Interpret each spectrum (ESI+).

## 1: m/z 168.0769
dominant: 168.0769 [C7H10N3O2+ (precursor)] / 150.0663 [C7H8N3O+] / 126.0663 [C5H8N3O+]
intermediate: 151.0705 / 127.0615 / 125.0822 / 85.0398 [C3H5N2O+]
minor: 151.0968 / 149.0712 / 140.0818 / 127.0504 [C5H7N2O2+] / 125.0906 / 125.0713 [C6H9N2O+] / 124.0869 [C6H10N3+] / 110.0600 / 109.0400 / 89.0598 / 84.0445 / 59.0608 [C2H7N2+]
Result: Likely formula C7H9N3O2 ([M+H]+, ion C7H10N3O2+). Elutes at 362 s.
Structure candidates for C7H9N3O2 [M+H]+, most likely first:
- N-(6-methoxypyrimidin-4-yl)acetamide, COc1cc(NC(C)=O)ncn1 (0.06)
- CC(=O)c1c(N)nc(C)[nH]c1=O (in silico) (0.04)
- N-(2-methyl-6-oxo-1H-pyrimidin-4-yl)acetamide, CC(=O)Nc1cc(=O)[nH]c(C)n1 (in silico) (0.03)
- something else (0.87)

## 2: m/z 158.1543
dominant: 158.1542 [C9H20NO+ (precursor)]
intermediate: 117.9595 / 115.9639 / 102.0915 [C5H12NO+] / 100.0758 [C5H10NO+] / 99.0807 [C6H11O+]
minor: 142.0867 / 133.9745 / 116.1075 [C6H14NO+] / 116.0461 / 115.0501 / 114.0919 [C6H12NO+] / 112.0759 / 100.0391 / 99.0915 / 98.0964 [C6H12N+] / 98.0602 / 74.9378 / 60.0449 [C2H6NO+] / 58.0658 [C3H8N+] / 57.0704 [C4H9+] / 53.8952
Result: Likely formula C9H19NO ([M+H]+, ion C9H20NO+). Elutes at 370 s.

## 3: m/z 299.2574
dominant: 299.2575 [C18H35O3+ (precursor)] / 141.1274 [C9H17O+] / 123.1169 [C9H15+] / 111.1169 [C8H15+] / 109.1013 [C8H13+] / 97.1013 [C7H13+] / 95.0856 [C7H11+] / 83.0857 [C6H11+] / 81.0701 [C6H9+] / 71.0859 [C5H11+] / 69.0703 [C5H9+] / 67.0546 [C5H7+] / 57.0704 [C4H9+]
intermediate: 281.2473 [C18H33O2+] / 263.2367 [C18H31O+] / 253.2526 [C17H33O+] / 245.2264 [C18H29+] / 161.1326 [C12H17+] / 147.1169 [C11H15+] / 137.1325 [C10H17+] / 135.1169 [C10H15+] / 133.1013 [C10H13+] / 125.1326 [C9H17+] / 121.1012 [C9H13+] / 119.0856 [C9H11+] / 107.0856 [C8H11+] / 79.0545 [C6H7+] / 55.0548 [C4H7+]
Result: Composition C18H35O3+; not identified further. Class: Fatty Acyls. Elutes at 327 s.

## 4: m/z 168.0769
dominant: 168.0770 [C7H10N3O2+ (precursor)] / 150.0664 [C7H8N3O+] / 126.0663 [C5H8N3O+]
intermediate: 127.0614 / 125.0822 / 85.0399 [C3H5N2O+]
minor: 151.0705 / 149.0708 / 127.0502 [C5H7N2O2+] / 126.0553 [C6H8NO2+] / 125.9721 / 125.0712 [C6H9N2O+] / 124.0869 / 110.0601 / 109.0399 / 89.0598 / 84.0444 / 59.0609 [C2H7N2+]
Result: Likely formula C7H9N3O2 ([M+H]+, ion C7H10N3O2+). Elutes at 372 s.
Structure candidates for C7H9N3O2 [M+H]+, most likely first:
- N-(6-methoxypyrimidin-4-yl)acetamide, COc1cc(NC(C)=O)ncn1 (0.06)
- CC(=O)c1c(N)nc(C)[nH]c1=O (in silico) (0.04)
- N-(2-methyl-6-oxo-1H-pyrimidin-4-yl)acetamide, CC(=O)Nc1cc(=O)[nH]c(C)n1 (in silico) (0.03)
- something else (0.87)

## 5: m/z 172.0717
dominant: 130.0612 [C4H8N3O2+]
intermediate: 100.1121 / 89.0711 [C3H9N2O+]
minor: 172.0730 [C6H10N3O3+ (precursor)] / 131.0655 / 128.1434 / 114.0550 / 87.0188 / 72.0447 [C3H6NO+]
Result: Likely formula C6H9N3O3 ([M+H]+, ion C6H10N3O3+). Elutes at 356 s.
Structure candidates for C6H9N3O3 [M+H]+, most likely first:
- 1-[2-(nitromethylidene)imidazolidin-1-yl]ethanone, CC(=O)N1CCNC1=C[N+](=O)[O-] (0.11)
- something else (0.89)

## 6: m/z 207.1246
dominant: 166.0980 [C8H12N3O+] / 165.1136 [C8H13N4+]
intermediate: 207.1248 [C10H15N4O+ (precursor)] / 190.0972 [C10H12N3O+] / 166.1172 / 149.0709 [C8H9N2O+] / 148.0869 [C8H10N3+] / 124.0871 [C6H10N3+] / 115.9641 / 83.0606 [C4H7N2+] / 73.0651 [C4H9O+]
minor: 167.1013 / 167.0810 / 165.0774 / 164.1189 / 150.0666 [C7H8N3O+] / 133.9750 / 125.0710 [C6H9N2O+] / 123.0918 / 107.0606 / 84.0446 / 81.0425 / 58.0656
Result: Composition C10H15N4O+; not identified further. Elutes at 419 s.

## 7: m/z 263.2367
dominant: 263.2368 [C18H31O+ (precursor)] / 245.2264 [C18H29+] / 109.1013 [C8H13+] / 95.0856 [C7H11+] / 81.0701 [C6H9+]
intermediate: 246.2296 / 179.1796 [C13H23+] / 175.1481 [C13H19+] / 165.1639 [C12H21+] / 163.1483 [C12H19+] / 161.1326 [C12H17+] / 149.1326 [C11H17+] / 147.1168 [C11H15+] / 137.1326 [C10H17+] / 135.1170 [C10H15+] / 133.1013 [C10H13+] / 123.1170 [C9H15+] / 121.1013 [C9H13+] / 119.0856 [C9H11+] / 107.0858 [C8H11+] / 105.0699 [C8H9+] / 93.0700 [C7H9+] / 91.0543 [C7H7+] / 83.0857 [C6H11+] / 71.0858 [C5H11+] / 69.0703 [C5H9+] / 67.0546 [C5H7+] / 57.0704 [C4H9+]
Result: Composition C18H31O+; not identified further. Elutes at 335 s.

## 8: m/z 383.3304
dominant: 383.3312 [C27H43O+ (precursor)] / 109.1013 [C8H13+]
intermediate: 366.3230 / 365.3209 [C27H41+] / 211.1483 [C16H19+] / 163.1118 [C11H15O+] / 159.1169 [C12H15+] / 157.1013 [C12H13+] / 135.1170 [C10H15+] / 133.1013 [C10H13+] / 131.0861 [C10H11+] / 121.1011 [C9H13+] / 119.0856 [C9H11+] / 107.0856 [C8H11+] / 105.0701 [C8H9+] / 97.1013 [C7H13+] / 97.0650 [C6H9O+] / 95.0857 [C7H11+] / 83.0857 [C6H11+] / 81.0701 [C6H9+] / 71.0858 [C5H11+] / 69.0702 [C5H9+] / 57.0704 [C4H9+]
minor: 275.2371 [C19H31O+] / 253.1949 [C19H25+] / 149.0961 [C10H13O+] / 145.1016 [C11H13+] / 93.0701 [C7H9+]
Result: Composition C27H43O+; not identified further. Elutes at 350 s.

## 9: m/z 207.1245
dominant: 165.1137 [C8H13N4+]
intermediate: 207.1246 [C10H15N4O+ (precursor)] / 166.1171 / 166.0977 [C8H12N3O+] / 149.0711 [C8H9N2O+] / 148.0869 [C8H10N3+] / 124.0870 [C6H10N3+] / 115.9641 / 83.0606 [C4H7N2+] / 73.0651 [C4H9O+]
minor: 190.0976 / 165.0771 [C7H9N4O+] / 133.9745 / 125.0713 / 84.0446
Result: Composition C10H15N4O+; not identified further. Elutes at 377 s.

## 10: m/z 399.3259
dominant: 399.3258 [C27H43O2+ (precursor)] / 381.3155 [C27H41O+] / 109.1013 [C8H13+] / 95.0856 [C7H11+]
intermediate: 382.3191 / 363.3042 [C27H39+] / 287.2005 [C19H27O2+] / 264.2682 / 159.1169 [C12H15+] / 157.1014 [C12H13+] / 155.0856 [C12H11+] / 147.1168 [C11H15+] / 145.1014 [C11H13+] / 135.1168 [C10H15+] / 133.1013 [C10H13+] / 131.0856 [C10H11+] / 123.1168 [C9H15+] / 121.1013 [C9H13+] / 119.0855 [C9H11+] / 107.0856 [C8H11+] / 105.0700 [C8H9+] / 97.0649 [C6H9O+] / 93.0701 [C7H9+] / 83.0858 [C6H11+] / 81.0701 [C6H9+] / 69.0703 [C5H9+] / 57.0704 [C4H9+]
minor: 161.0965 [C11H13O+]
Result: Composition C27H43O2+; not identified further. Class: Steroids and steroid derivatives. Elutes at 341 s.

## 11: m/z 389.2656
dominant: 371.2561 [C24H35O3+] / 165.0911 [C10H13O2+]
intermediate: 389.2663 [C24H37O4+ (precursor)] / 372.2599 / 205.1221 [C13H17O2+] / 177.0910 [C11H13O2+]
minor: 344.2701 / 343.2636 / 231.1393 / 203.1066 [C13H15O2+] / 199.1120 / 191.1069 [C12H15O2+] / 189.1271 / 175.1120 / 166.0943 / 164.0832 / 163.1121 / 149.1324 / 149.0962 [C10H13O+] / 135.1189 / 121.1029 / 109.1030 / 107.0872 / 97.1031 / 95.0872 / 83.0873 / 81.0716 / 69.0716
Result: Composition C24H37O4+; not identified further. Class: Prenol lipids. Possibly formed in the source. Elutes at 325 s.

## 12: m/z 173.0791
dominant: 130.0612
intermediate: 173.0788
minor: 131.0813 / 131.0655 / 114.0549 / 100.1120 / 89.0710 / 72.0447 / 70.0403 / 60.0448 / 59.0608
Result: Unknown. Elutes at 418 s.

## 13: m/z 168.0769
dominant: 168.0769 [C7H10N3O2+ (precursor)] / 150.0663 [C7H8N3O+] / 126.0663 [C5H8N3O+]
intermediate: 127.0615 / 125.0823 / 85.0398 [C3H5N2O+]
minor: 151.0704 / 127.9677 / 127.0866 / 127.0503 [C5H7N2O2+] / 125.9722 / 125.0714 [C6H9N2O+] / 124.0868 / 110.0601 / 109.0396 / 102.9564 / 89.0597 / 84.0446 / 59.0610 [C2H7N2+]
Result: Likely formula C7H9N3O2 ([M+H]+, ion C7H10N3O2+). Elutes at 383 s.
Structure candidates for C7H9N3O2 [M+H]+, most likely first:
- N-(6-methoxypyrimidin-4-yl)acetamide, COc1cc(NC(C)=O)ncn1 (0.06)
- CC(=O)c1c(N)nc(C)[nH]c1=O (in silico) (0.04)
- N-(2-methyl-6-oxo-1H-pyrimidin-4-yl)acetamide, CC(=O)Nc1cc(=O)[nH]c(C)n1 (in silico) (0.03)
- something else (0.87)

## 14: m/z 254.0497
dominant: 195.0122 [C6H6ClF2N2O+]
intermediate: 212.0405 [C6H9ClF2N3O+] / 194.0552 / 172.0863 / 87.0443 [C4H7O2+] / 64.9780 [CH2ClO+]
Result: Formula only (level 4): C8H10ClF2N3O2, [M+H]+. Elutes at 403 s.

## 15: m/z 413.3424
dominant: 413.3423 [C28H45O2+ (precursor)]
intermediate: 395.3312 [C28H43O+] / 259.1691 [C17H23O2+] / 247.1692 [C16H23O2+] / 229.1584 [C16H21O+] / 215.1432 [C15H19O+] / 175.1114 [C12H15O+] / 161.0969 [C11H13O+] / 159.0806 [C11H11O+] / 135.1171 [C10H15+] / 135.0805 [C9H11O+] / 121.0648 [C8H9O+] / 109.1013 [C8H13+] / 107.0855 [C8H11+]
minor: 301.2161 [C20H29O2+] / 273.2210 [C19H29O+] / 241.1592 [C17H21O+] / 233.1536 [C15H21O2+] / 149.0965 [C10H13O+] / 97.1013 [C7H13+] / 95.0857 [C7H11+] / 93.0698 [C7H9+] / 83.0858 [C6H11+] / 81.0701 [C6H9+] / 71.0858 [C5H11+] / 69.0702 [C5H9+] / 67.0546 [C5H7+] / 57.0704 [C4H9+]
Result: Tentative composition C28H45O2+. Elutes at 351 s.

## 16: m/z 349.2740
dominant: 349.2743 [C22H37O3+ (precursor)] / 179.1432 [C12H19O+]
intermediate: 293.2109 [C18H29O3+] / 123.0805 [C8H11O+]
minor: 331.2631 [C22H35O2+] / 294.2140 / 180.1466 / 151.0966 / 149.1325 [C11H17+] / 137.0962 / 135.1170 / 133.1013 / 124.0838 / 123.1168 / 121.1013 [C9H13+] / 119.0857 [C9H11+] / 109.1013 [C8H13+] / 109.0650 [C7H9O+] / 107.0855 [C8H11+] / 95.0856 [C7H11+] / 93.0701 [C7H9+] / 89.0599 / 83.0857 [C6H11+] / 81.0701 [C6H9+] / 71.0859 [C5H11+] / 69.0703 [C5H9+] / 67.0546 / 57.0704
Result: Composition C22H37O3+; not identified further. Elutes at 339 s.

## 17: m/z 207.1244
dominant: 165.1137 [C8H13N4+]
intermediate: 207.1248 [C10H15N4O+ (precursor)] / 166.0976 [C8H12N3O+] / 149.0711 [C8H9N2O+] / 148.0869 [C8H10N3+] / 124.0870 [C6H10N3+] / 115.9641 / 83.0606 [C4H7N2+]
minor: 190.0973 [C10H12N3O+] / 184.0019 / 167.0812 / 166.1169 / 165.9913 / 165.0771 [C7H9N4O+] / 150.0661 [C7H8N3O+] / 133.9746 / 125.0710 [C6H9N2O+] / 84.0446 / 73.0651 [C4H9O+]
Result: Composition C10H15N4O+; not identified further. Elutes at 398 s.

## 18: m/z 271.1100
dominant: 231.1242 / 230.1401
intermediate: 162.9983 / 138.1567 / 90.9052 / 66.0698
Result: Unassigned. Elutes at 400 s.

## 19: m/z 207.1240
dominant: 165.1136 [C8H13N4+]
intermediate: 207.1248 [C10H15N4O+ (precursor)] / 166.1169 / 166.0977 [C8H12N3O+] / 149.0711 [C8H9N2O+] / 148.0869 [C8H10N3+] / 124.0870 [C6H10N3+] / 83.0606 [C4H7N2+]
minor: 190.0984 / 165.0772 / 125.0713 / 84.0446 / 73.0652 [C4H9O+]
Result: Likely formula C10H14N4O ([M+H]+, ion C10H15N4O+). Elutes at 356 s.

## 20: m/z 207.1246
dominant: 165.1137 [C8H13N4+]
intermediate: 207.1248 [C10H15N4O+ (precursor)] / 166.1188 / 166.0981 [C8H12N3O+] / 149.0711 [C8H9N2O+] / 148.0869 [C8H10N3+] / 124.0871 [C6H10N3+] / 115.9642 / 83.0606 [C4H7N2+] / 73.0652 [C4H9O+]
minor: 190.0968 [C10H12N3O+] / 184.0025 / 167.0803 / 165.0777 / 164.1188 / 150.0661 [C7H8N3O+] / 149.1080 / 147.0923 / 133.9746 / 125.0907 / 125.0711 [C6H9N2O+] / 107.0606 / 84.0446 / 59.0497
Result: Composition C10H15N4O+; not identified further. Elutes at 408 s.

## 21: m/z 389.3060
dominant: 371.2953 [C25H39O2+] / 371.2549 / 165.0912 [C10H13O2+] / 135.1169 [C10H15+]
intermediate: 372.2986 / 372.2581 / 339.2686 [C24H35O+] / 321.2574 [C24H33+] / 243.2106 [C18H27+] / 235.1693 [C15H23O2+] / 229.1953 [C17H25+] / 215.1796 [C16H23+] / 201.1638 [C15H21+] / 189.1639 [C14H21+] / 175.1483 [C13H19+] / 163.1483 [C12H19+] / 161.1326 [C12H17+] / 149.1326 [C11H17+] / 149.0962 [C10H13O+] / 147.1170 [C11H15+] / 133.1012 [C10H13+] / 121.1013 [C9H13+] / 115.0754 [C6H11O2+] / 109.1012 [C8H13+] / 107.0855 [C8H11+] / 95.0856 [C7H11+] / 93.0700 [C7H9+] / 81.0701 [C6H9+]
Result: Composition C25H41O3+; not identified further. Class: Steroids and steroid derivatives. Elutes at 323 s.

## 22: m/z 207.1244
dominant: 165.1137 [C8H13N4+]
intermediate: 207.1245 [C10H15N4O+ (precursor)] / 166.1168 / 166.0976 [C8H12N3O+] / 149.0712 [C8H9N2O+] / 148.0870 [C8H10N3+] / 124.0871 [C6H10N3+] / 115.9642 / 83.0606 [C4H7N2+]
minor: 190.0985 / 184.0017 / 165.9910 / 165.0775 [C7H9N4O+] / 133.9747 / 125.0709 / 84.0443 / 73.0651 [C4H9O+]
Result: Composition C10H15N4O+; not identified further. Elutes at 388 s.

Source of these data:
Organism: Rattus norvegicus
MS platform: Q Exactive
Material: feces
Project: ONR RatStudy
